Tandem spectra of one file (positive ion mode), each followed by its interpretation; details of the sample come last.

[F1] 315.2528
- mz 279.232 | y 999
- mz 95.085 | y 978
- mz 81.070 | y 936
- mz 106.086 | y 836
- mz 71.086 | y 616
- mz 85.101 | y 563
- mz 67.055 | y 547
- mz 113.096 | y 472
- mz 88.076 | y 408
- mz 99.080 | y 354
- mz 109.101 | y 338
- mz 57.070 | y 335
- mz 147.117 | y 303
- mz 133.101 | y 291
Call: [M+H]+ of FA 18:1;O2, C18H34O4; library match, given at the level the spectrum supports. Belongs to fatty acid. RT 287 s.
Peak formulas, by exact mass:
- m/z 57.070 C4H9+
- m/z 67.055 C5H7+
- m/z 71.086 C5H11+
- m/z 81.070 C6H9+
- m/z 85.101 C6H13+
- m/z 95.085 C7H11+
- m/z 99.080 C6H11O+
- m/z 109.101 C8H13+
- m/z 113.096 C7H13O+
- m/z 133.101 C10H13+
- m/z 147.117 C11H15+
- m/z 279.232 C18H31O2+ (loss of 2 H2O)

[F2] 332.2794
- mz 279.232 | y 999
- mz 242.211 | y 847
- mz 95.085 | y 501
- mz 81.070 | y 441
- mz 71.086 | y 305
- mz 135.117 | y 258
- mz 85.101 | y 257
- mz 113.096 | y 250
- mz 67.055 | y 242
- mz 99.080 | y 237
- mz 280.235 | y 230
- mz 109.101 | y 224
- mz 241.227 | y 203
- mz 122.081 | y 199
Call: Ion formula C18H38NO4+; adduct and structure open. RT 288 s.
Peak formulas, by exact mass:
- m/z 67.055 C5H7+
- m/z 71.086 C5H11+
- m/z 81.070 C6H9+
- m/z 85.101 C6H13+
- m/z 95.085 C7H11+
- m/z 99.080 C6H11O+
- m/z 109.101 C8H13+
- m/z 113.096 C7H13O+
- m/z 135.117 C10H15+
- m/z 242.211 C14H28NO2+ (loss of C4H10O2)
- m/z 279.232 C18H31O2+ (loss of 2 H2O + NH3)

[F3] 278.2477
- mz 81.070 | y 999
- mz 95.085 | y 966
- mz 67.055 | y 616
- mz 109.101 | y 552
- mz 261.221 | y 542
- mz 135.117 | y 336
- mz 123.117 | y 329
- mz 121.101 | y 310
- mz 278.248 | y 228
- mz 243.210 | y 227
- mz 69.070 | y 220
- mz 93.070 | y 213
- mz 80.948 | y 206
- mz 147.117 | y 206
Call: Ion formula C18H32NO+; adduct and structure open. RT 291 s.
Peak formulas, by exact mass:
- m/z 67.055 C5H7+
- m/z 69.070 C5H9+
- m/z 81.070 C6H9+
- m/z 93.070 C7H9+
- m/z 95.085 C7H11+
- m/z 109.101 C8H13+
- m/z 121.101 C9H13+
- m/z 123.117 C9H15+
- m/z 135.117 C10H15+
- m/z 147.117 C11H15+
- m/z 243.210 C18H27+ (loss of H2O + NH3)
- m/z 261.221 C18H29O+ (loss of NH3)
- m/z 278.248 precursor

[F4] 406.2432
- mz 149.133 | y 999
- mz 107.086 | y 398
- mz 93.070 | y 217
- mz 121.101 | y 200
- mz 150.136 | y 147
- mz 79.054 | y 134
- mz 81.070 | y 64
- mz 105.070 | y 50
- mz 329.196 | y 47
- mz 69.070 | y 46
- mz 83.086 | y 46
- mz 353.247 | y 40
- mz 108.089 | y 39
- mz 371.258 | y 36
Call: Ion C19H36NO8+, likely [M+NH4]+ of C19H32O8; structure open. Class: Carboxylic acids and derivatives. RT 293 s.
Peak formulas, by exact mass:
- m/z 69.070 C5H9+
- m/z 79.054 C6H7+
- m/z 81.070 C6H9+
- m/z 83.086 C6H11+
- m/z 93.070 C7H9+
- m/z 105.070 C8H9+
- m/z 107.086 C8H11+
- m/z 121.101 C9H13+
- m/z 149.133 C11H17+
- m/z 329.196 C17H29O6+ (loss of C2H7NO2)

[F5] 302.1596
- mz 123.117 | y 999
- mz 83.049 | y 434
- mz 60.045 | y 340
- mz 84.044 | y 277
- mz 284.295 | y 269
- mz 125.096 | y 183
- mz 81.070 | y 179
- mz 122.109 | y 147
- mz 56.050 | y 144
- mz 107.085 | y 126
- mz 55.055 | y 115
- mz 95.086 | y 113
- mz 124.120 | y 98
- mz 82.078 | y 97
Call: Ion formula C14H24NO6+; adduct and structure open. RT 293 s.
Peak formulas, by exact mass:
- m/z 55.055 C4H7+
- m/z 56.050 C3H6N+
- m/z 60.045 C2H6NO+
- m/z 81.070 C6H9+
- m/z 83.049 C5H7O+
- m/z 84.044 C4H6NO+
- m/z 95.086 C7H11+
- m/z 107.085 C8H11+
- m/z 123.117 C9H15+
- m/z 125.096 C8H13O+

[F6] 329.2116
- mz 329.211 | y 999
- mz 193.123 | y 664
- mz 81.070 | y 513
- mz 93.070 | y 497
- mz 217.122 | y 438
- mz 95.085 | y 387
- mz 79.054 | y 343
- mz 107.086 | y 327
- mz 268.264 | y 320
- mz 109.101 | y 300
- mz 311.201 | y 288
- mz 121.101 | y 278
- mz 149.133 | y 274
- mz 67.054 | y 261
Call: Ion formula probably C21H29O3+. RT 294 s.
Peak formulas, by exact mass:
- m/z 67.054 C5H7+
- m/z 79.054 C6H7+
- m/z 81.070 C6H9+
- m/z 93.070 C7H9+
- m/z 95.085 C7H11+
- m/z 107.086 C8H11+
- m/z 109.101 C8H13+
- m/z 121.101 C9H13+
- m/z 149.133 C11H17+
- m/z 193.123 C12H17O2+
- m/z 217.122 C14H17O2+
- m/z 311.201 C21H27O2+ (loss of H2O)
- m/z 329.211 precursor

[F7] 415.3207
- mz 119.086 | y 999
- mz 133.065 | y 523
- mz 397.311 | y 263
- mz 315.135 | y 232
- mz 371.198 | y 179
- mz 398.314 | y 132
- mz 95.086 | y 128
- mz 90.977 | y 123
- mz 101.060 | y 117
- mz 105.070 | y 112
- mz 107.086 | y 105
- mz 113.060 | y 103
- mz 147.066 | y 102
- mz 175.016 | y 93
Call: Ion formula C27H43O3+; adduct and structure open. RT 304 s.
Peak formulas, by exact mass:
- m/z 95.086 C7H11+
- m/z 101.060 C5H9O2+
- m/z 105.070 C8H9+
- m/z 107.086 C8H11+
- m/z 113.060 C6H9O2+
- m/z 119.086 C9H11+
- m/z 133.065 C9H9O+
- m/z 397.311 C27H41O2+ (loss of H2O)

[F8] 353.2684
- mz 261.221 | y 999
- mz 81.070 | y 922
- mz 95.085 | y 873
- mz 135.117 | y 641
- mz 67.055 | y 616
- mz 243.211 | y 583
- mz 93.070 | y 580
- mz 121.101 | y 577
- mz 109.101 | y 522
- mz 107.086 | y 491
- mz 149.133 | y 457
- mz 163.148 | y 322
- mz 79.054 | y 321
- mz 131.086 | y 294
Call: [M+H]+ of MG 18:3, C21H36O4. RT 304 s.
Peak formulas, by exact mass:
- m/z 67.055 C5H7+
- m/z 79.054 C6H7+
- m/z 81.070 C6H9+
- m/z 93.070 C7H9+
- m/z 95.085 C7H11+
- m/z 107.086 C8H11+
- m/z 109.101 C8H13+
- m/z 121.101 C9H13+
- m/z 131.086 C10H11+
- m/z 135.117 C10H15+
- m/z 149.133 C11H17+
- m/z 163.148 C12H19+
- m/z 243.211 C18H27+
- m/z 261.221 C18H29O+ (loss of C3H8O3)

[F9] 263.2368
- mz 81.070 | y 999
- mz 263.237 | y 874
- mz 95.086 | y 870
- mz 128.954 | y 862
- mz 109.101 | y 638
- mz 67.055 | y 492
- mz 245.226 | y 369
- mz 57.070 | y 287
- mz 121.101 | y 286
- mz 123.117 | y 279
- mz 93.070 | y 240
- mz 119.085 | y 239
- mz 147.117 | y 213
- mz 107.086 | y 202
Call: Ion formula C18H31O+; adduct and structure open. RT 304 s.
Peak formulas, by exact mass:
- m/z 57.070 C4H9+
- m/z 67.055 C5H7+
- m/z 81.070 C6H9+
- m/z 93.070 C7H9+
- m/z 95.086 C7H11+
- m/z 107.086 C8H11+
- m/z 109.101 C8H13+
- m/z 119.085 C9H11+
- m/z 121.101 C9H13+
- m/z 123.117 C9H15+
- m/z 147.117 C11H15+
- m/z 245.226 C18H29+ (loss of H2O)
- m/z 263.237 precursor

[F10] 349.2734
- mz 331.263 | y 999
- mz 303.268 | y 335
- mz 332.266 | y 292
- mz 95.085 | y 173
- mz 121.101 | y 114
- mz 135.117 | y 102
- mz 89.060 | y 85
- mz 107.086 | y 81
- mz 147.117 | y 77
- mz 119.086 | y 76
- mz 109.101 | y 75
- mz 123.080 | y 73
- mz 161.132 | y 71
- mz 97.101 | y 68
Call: Ion formula C22H37O3+; adduct and structure open. RT 307 s.
Peak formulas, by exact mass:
- m/z 95.085 C7H11+
- m/z 97.101 C7H13+
- m/z 107.086 C8H11+
- m/z 109.101 C8H13+
- m/z 119.086 C9H11+
- m/z 121.101 C9H13+
- m/z 123.080 C8H11O+
- m/z 135.117 C10H15+
- m/z 147.117 C11H15+
- m/z 161.132 C12H17+
- m/z 303.268 C21H35O+ (loss of CH2O2)
- m/z 331.263 C22H35O2+ (loss of H2O)

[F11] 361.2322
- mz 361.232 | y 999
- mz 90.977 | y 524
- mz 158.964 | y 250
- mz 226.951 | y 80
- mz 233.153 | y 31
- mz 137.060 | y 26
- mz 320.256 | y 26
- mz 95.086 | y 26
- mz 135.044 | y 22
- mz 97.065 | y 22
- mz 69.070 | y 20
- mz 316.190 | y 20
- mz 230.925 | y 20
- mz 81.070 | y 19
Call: Not annotated. RT 307 s.

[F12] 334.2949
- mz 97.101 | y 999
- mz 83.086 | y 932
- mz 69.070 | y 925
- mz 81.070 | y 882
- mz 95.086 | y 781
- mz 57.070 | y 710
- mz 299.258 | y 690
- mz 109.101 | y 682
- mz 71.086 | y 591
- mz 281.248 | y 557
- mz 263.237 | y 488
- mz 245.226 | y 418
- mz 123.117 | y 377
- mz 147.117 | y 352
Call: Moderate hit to 9,10-Dihydroxystearic acid, CCCCCCCCC(O)C(O)CCCCCCCC(=O)O; C18H36O4 as [M+NH4]+. The formula is firmer than the structure. Branching and double-bond position are not determined by this spectrum. Belongs to Fatty Acyls. RT 307 s.
Peak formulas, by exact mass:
- m/z 57.070 C4H9+
- m/z 69.070 C5H9+
- m/z 71.086 C5H11+
- m/z 81.070 C6H9+
- m/z 83.086 C6H11+
- m/z 95.086 C7H11+
- m/z 97.101 C7H13+
- m/z 109.101 C8H13+
- m/z 245.226 C18H29+ (loss of H11NO4)
- m/z 263.237 C18H31O+ (loss of H9NO3)
- m/z 281.248 C18H33O2+ (loss of 2 H2O + NH3)
- m/z 299.258 C18H35O3+ (loss of H2O + NH3)

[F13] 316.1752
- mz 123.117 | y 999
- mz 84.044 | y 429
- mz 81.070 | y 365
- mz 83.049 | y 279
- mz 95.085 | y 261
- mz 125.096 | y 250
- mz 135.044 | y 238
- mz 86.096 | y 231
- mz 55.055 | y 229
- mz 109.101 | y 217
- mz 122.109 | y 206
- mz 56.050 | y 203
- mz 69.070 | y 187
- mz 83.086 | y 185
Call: Ion formula C15H26NO6+; adduct and structure open. RT 310 s.
Peak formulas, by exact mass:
- m/z 55.055 C4H7+
- m/z 69.070 C5H9+
- m/z 81.070 C6H9+
- m/z 83.049 C5H7O+
- m/z 83.086 C6H11+
- m/z 95.085 C7H11+
- m/z 109.101 C8H13+
- m/z 123.117 C9H15+
- m/z 125.096 C8H13O+
- m/z 135.044 C8H7O2+

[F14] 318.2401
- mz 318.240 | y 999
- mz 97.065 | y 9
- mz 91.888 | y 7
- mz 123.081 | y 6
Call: Ion formula C18H33NNaO2+; adduct and structure open. Another ion of the same compound would help confirm this. RT 315 s.
Peak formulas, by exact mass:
- m/z 97.065 C6H9O+
- m/z 123.081 C8H11O+
- m/z 318.240 precursor

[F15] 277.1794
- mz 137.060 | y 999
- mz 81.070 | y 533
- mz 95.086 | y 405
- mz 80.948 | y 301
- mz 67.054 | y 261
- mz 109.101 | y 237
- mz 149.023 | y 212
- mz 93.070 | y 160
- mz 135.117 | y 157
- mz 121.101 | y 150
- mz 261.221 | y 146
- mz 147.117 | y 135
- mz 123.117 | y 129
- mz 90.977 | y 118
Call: Ion formula C17H25O3+; adduct and structure open. RT 316 s.
Structure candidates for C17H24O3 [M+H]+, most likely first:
- shogaol, CCCCCC=CC(=O)CCc1ccc(O)c(OC)c1 0.22
- none of these 0.78
Peak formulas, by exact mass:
- m/z 67.054 C5H7+
- m/z 81.070 C6H9+
- m/z 93.070 C7H9+
- m/z 95.086 C7H11+
- m/z 109.101 C8H13+
- m/z 121.101 C9H13+
- m/z 123.117 C9H15+
- m/z 135.117 C10H15+
- m/z 137.060 C8H9O2+
- m/z 147.117 C11H15+
- m/z 149.023 C8H5O3+

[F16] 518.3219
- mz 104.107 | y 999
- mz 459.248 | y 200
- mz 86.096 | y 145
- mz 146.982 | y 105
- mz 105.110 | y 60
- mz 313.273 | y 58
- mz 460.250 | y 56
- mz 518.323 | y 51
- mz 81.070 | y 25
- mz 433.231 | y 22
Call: LPC 16:0, C24H50NO7P, [M+Na]+ (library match). Branching and the place of the chain on the backbone are not determined. (lysophosphatidylcholine). RT 317 s.
Peak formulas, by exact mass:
- m/z 86.096 C5H12N+
- m/z 104.107 C5H14NO+
- m/z 146.982 C2H5NaO4P+
- m/z 313.273 C19H37O3+
- m/z 459.248 C21H41NaO7P+ (loss of C3H9N)
- m/z 518.323 precursor

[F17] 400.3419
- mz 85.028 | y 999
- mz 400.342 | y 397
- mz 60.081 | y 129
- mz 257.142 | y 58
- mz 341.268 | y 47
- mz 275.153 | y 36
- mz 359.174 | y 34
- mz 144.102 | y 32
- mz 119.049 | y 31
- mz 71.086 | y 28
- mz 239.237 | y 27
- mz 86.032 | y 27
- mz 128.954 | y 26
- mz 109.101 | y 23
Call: Ion formula C23H46NO4+; adduct and structure open. Class: Fatty Acyls. RT 321 s.
Peak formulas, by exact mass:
- m/z 60.081 C3H10N+
- m/z 85.028 C4H5O2+
- m/z 341.268 C20H37O4+ (loss of C3H9N)
- m/z 400.342 precursor

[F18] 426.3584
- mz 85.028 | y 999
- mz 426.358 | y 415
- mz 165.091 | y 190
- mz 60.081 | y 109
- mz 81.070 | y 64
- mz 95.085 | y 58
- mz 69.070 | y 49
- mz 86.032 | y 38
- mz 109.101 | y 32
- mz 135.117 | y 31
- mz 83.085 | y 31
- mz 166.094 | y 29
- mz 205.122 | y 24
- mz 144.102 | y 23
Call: Ion formula C25H48NO4+; adduct and structure open. Class: Fatty Acyls. RT 327 s.
Peak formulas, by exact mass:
- m/z 60.081 C3H10N+
- m/z 69.070 C5H9+
- m/z 81.070 C6H9+
- m/z 85.028 C4H5O2+
- m/z 95.085 C7H11+
- m/z 165.091 C10H13O2+
- m/z 426.358 precursor

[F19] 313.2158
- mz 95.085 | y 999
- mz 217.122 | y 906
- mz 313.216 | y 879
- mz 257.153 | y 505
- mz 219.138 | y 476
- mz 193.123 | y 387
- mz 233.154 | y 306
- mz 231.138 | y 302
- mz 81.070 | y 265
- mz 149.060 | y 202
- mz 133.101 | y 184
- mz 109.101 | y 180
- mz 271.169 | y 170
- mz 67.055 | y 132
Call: Ion formula C21H29O2+; adduct and structure open. RT 328 s.
Peak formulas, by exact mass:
- m/z 67.055 C5H7+
- m/z 81.070 C6H9+
- m/z 95.085 C7H11+
- m/z 109.101 C8H13+
- m/z 133.101 C10H13+
- m/z 149.060 C9H9O2+
- m/z 193.123 C12H17O2+
- m/z 217.122 C14H17O2+ (loss of C7H12)
- m/z 219.138 C14H19O2+ (loss of C7H10)
- m/z 231.138 C15H19O2+ (loss of C6H10)
- m/z 233.154 C15H21O2+ (loss of C6H8)
- m/z 257.153 C17H21O2+ (loss of C4H8)
- m/z 271.169 C18H23O2+ (loss of C3H6)
- m/z 313.216 precursor

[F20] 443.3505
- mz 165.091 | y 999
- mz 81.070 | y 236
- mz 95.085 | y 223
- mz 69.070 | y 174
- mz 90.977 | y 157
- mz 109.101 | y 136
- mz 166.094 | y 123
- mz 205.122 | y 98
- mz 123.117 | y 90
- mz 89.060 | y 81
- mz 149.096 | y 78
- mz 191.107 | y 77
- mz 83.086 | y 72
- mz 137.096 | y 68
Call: Ion formula C29H47O3+; adduct and structure open. Class: Prenol lipids. RT 328 s.
Structure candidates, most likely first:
- 13'-carboxy-alpha-tocopherol, Cc1c(C)c2c(c(C)c1O)CCC(C)(CCCC(C)CCCC(C)CCCC(C)C(=O)O)O2 as [M+H-H2O]+ 0.14
- CC(C)=CCCC(C)=CCCC(C)=CCCC(C)(O)CCc1c(C)c(O)c(C)c(C)c1O as [M+H]+ 0.13
- none of these 0.73
Peak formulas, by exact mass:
- m/z 69.070 C5H9+
- m/z 81.070 C6H9+
- m/z 83.086 C6H11+
- m/z 95.085 C7H11+
- m/z 109.101 C8H13+
- m/z 123.117 C9H15+
- m/z 137.096 C9H13O+
- m/z 149.096 C10H13O+
- m/z 165.091 C10H13O2+
- m/z 191.107 C12H15O2+
- m/z 205.122 C13H17O2+

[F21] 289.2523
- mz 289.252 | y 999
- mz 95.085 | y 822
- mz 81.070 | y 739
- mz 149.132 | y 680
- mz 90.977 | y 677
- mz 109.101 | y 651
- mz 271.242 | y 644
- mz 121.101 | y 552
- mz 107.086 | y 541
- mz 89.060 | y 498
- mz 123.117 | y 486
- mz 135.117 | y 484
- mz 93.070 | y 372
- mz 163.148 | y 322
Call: Ion formula C20H33O+; adduct and structure open. RT 330 s.
Peak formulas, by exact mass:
- m/z 81.070 C6H9+
- m/z 93.070 C7H9+
- m/z 95.085 C7H11+
- m/z 107.086 C8H11+
- m/z 109.101 C8H13+
- m/z 121.101 C9H13+
- m/z 123.117 C9H15+
- m/z 135.117 C10H15+
- m/z 149.132 C11H17+
- m/z 163.148 C12H19+
- m/z 271.242 C20H31+ (loss of H2O)
- m/z 289.252 precursor

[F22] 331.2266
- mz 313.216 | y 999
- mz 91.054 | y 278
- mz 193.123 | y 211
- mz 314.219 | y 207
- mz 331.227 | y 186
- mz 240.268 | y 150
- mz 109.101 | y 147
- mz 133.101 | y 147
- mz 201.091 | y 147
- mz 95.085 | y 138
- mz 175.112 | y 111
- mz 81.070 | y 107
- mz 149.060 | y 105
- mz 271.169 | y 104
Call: Ion formula C21H31O3+; adduct and structure open. RT 330 s.
Peak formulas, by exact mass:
- m/z 81.070 C6H9+
- m/z 91.054 C7H7+
- m/z 95.085 C7H11+
- m/z 109.101 C8H13+
- m/z 133.101 C10H13+
- m/z 149.060 C9H9O2+
- m/z 175.112 C12H15O+
- m/z 193.123 C12H17O2+
- m/z 201.091 C13H13O2+
- m/z 271.169 C18H23O2+ (loss of C3H8O)
- m/z 313.216 C21H29O2+ (loss of H2O)
- m/z 331.227 precursor

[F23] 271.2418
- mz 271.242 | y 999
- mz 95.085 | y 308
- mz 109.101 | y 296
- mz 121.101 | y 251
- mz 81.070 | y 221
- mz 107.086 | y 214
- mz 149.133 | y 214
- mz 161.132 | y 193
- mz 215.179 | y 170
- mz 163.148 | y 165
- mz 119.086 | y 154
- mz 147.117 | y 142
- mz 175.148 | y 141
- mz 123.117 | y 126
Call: Ion formula C20H31+; adduct and structure open. RT 331 s.
Peak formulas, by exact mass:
- m/z 81.070 C6H9+
- m/z 95.085 C7H11+
- m/z 107.086 C8H11+
- m/z 109.101 C8H13+
- m/z 119.086 C9H11+
- m/z 121.101 C9H13+
- m/z 123.117 C9H15+
- m/z 147.117 C11H15+
- m/z 149.133 C11H17+
- m/z 161.132 C12H17+
- m/z 163.148 C12H19+
- m/z 175.148 C13H19+ (loss of C7H12)
- m/z 215.179 C16H23+ (loss of C4H8)
- m/z 271.242 precursor

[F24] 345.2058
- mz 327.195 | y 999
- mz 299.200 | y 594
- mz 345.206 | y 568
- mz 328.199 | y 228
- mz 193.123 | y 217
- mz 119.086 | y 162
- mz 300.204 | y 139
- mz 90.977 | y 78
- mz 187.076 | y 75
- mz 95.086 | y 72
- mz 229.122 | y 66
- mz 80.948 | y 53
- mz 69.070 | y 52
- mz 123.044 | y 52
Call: [M+H]+ of C21H28O4. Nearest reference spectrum 11-Nor-9-carboxy-.DELTA.9-THC, CCCCCc1cc(O)c2c(c1)OC(C)(C)C1CCC(C(=O)O)=CC21; the fit is partial, so an isomer is as likely. Belongs to Organoheterocyclic compounds / Benzopyrans. RT 331 s.
Peak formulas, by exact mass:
- m/z 69.070 C5H9+
- m/z 95.086 C7H11+
- m/z 119.086 C9H11+
- m/z 123.044 C7H7O2+
- m/z 187.076 C12H11O2+
- m/z 193.123 C12H17O2+
- m/z 229.122 C15H17O2+
- m/z 299.200 C20H27O2+ (loss of CH2O2)
- m/z 327.195 C21H27O3+ (loss of H2O)
- m/z 345.206 precursor

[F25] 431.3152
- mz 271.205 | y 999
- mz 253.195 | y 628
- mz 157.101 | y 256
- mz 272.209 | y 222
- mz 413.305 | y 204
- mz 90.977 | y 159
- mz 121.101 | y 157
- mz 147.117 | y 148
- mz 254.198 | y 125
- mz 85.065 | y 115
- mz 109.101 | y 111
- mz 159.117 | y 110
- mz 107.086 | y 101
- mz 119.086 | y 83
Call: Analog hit: diosgenin | CC1CCC2(OC1)OC1CC3C4CC=C5CC(O)CCC5(C)C4CCC3(C)C1C2C | [M+H]+ | delta +15.9949 | +O. 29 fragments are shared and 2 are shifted. Ion C27H43O4+, neutral C27H42O4. Reads as an extra oxygen (hydroxylated or oxidized form). The link is tentative. RT 332 s.
Peak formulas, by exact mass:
- m/z 107.086 C8H11+
- m/z 109.101 C8H13+
- m/z 119.086 C9H11+
- m/z 121.101 C9H13+
- m/z 147.117 C11H15+
- m/z 157.101 C12H13+
- m/z 159.117 C12H15+
- m/z 253.195 C19H25+
- m/z 271.205 C19H27O+

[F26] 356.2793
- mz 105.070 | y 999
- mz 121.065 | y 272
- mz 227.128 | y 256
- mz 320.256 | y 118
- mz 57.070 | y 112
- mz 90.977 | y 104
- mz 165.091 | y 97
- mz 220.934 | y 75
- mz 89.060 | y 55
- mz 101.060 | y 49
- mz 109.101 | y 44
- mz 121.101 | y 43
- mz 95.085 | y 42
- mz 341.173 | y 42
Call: Ion formula C20H38NO4+; adduct and structure open. RT 334 s.
Peak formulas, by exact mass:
- m/z 57.070 C4H9+
- m/z 95.085 C7H11+
- m/z 101.060 C5H9O2+
- m/z 105.070 C8H9+
- m/z 109.101 C8H13+
- m/z 121.065 C8H9O+
- m/z 121.101 C9H13+
- m/z 165.091 C10H13O2+
- m/z 227.128 C12H19O4+

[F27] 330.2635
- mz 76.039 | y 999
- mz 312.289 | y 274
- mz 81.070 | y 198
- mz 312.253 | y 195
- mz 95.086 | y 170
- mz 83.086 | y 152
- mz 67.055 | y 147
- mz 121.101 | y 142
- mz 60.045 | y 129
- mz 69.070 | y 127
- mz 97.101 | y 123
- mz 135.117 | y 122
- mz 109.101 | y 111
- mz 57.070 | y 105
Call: Level 3: C18H35NO4 | [M+H]+ | 3-hydroxyhexadecanoyl glycine or isomer | CCCCCCCCCCCCCC(O)CC(=O)NCC(=O)O The spectrum does not place double bonds or branches. Compound class: Carboxylic acids and derivatives. RT 334 s.
Peak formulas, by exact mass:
- m/z 57.070 C4H9+
- m/z 67.055 C5H7+
- m/z 69.070 C5H9+
- m/z 76.039 C2H6NO2+
- m/z 81.070 C6H9+
- m/z 83.086 C6H11+
- m/z 95.086 C7H11+
- m/z 97.101 C7H13+
- m/z 109.101 C8H13+
- m/z 121.101 C9H13+
- m/z 135.117 C10H15+
- m/z 312.253 C18H34NO3+ (loss of H2O)

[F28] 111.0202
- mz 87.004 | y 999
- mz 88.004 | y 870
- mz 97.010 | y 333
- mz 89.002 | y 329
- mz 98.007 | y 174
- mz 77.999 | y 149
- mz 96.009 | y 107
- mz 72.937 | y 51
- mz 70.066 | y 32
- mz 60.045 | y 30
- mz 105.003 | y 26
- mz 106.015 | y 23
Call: Not annotated. RT 338 s.

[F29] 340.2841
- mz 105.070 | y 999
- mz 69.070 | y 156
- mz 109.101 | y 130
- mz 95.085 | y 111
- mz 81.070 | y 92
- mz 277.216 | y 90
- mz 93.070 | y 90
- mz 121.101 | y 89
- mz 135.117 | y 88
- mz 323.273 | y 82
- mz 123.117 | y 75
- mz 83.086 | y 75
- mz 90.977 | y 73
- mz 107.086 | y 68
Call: Ion formula C20H38NO3+; adduct and structure open. RT 338 s.
Peak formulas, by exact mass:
- m/z 69.070 C5H9+
- m/z 81.070 C6H9+
- m/z 83.086 C6H11+
- m/z 93.070 C7H9+
- m/z 95.085 C7H11+
- m/z 105.070 C8H9+
- m/z 107.086 C8H11+
- m/z 109.101 C8H13+
- m/z 121.101 C9H13+
- m/z 123.117 C9H15+
- m/z 135.117 C10H15+
- m/z 277.216 C18H29O2+ (loss of C2H9NO)

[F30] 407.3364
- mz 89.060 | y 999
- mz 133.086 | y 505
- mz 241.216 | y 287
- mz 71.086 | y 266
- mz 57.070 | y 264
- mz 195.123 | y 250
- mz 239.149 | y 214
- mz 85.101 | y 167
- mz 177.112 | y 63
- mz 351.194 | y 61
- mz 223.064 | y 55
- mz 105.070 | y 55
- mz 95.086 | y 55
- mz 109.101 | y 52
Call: C22H46O6, [M+H]+: Laureth-5 or an isomer (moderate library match). O(CCCCCCCCCCCC)CCOCCOCCOCCOCCO The spectrum does not place double bonds or branches. (Organooxygen compounds). RT 344 s.
Peak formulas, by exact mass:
- m/z 57.070 C4H9+
- m/z 71.086 C5H11+
- m/z 85.101 C6H13+
- m/z 195.123 C8H19O5+
- m/z 239.149 C10H23O6+

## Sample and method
Source: Homo sapiens
Instrument: Q Exactive
Clinical group: schizophrenia
Material: stool
Method: positive mode, Q Exactive
Data set: Schizophrenia and aging study
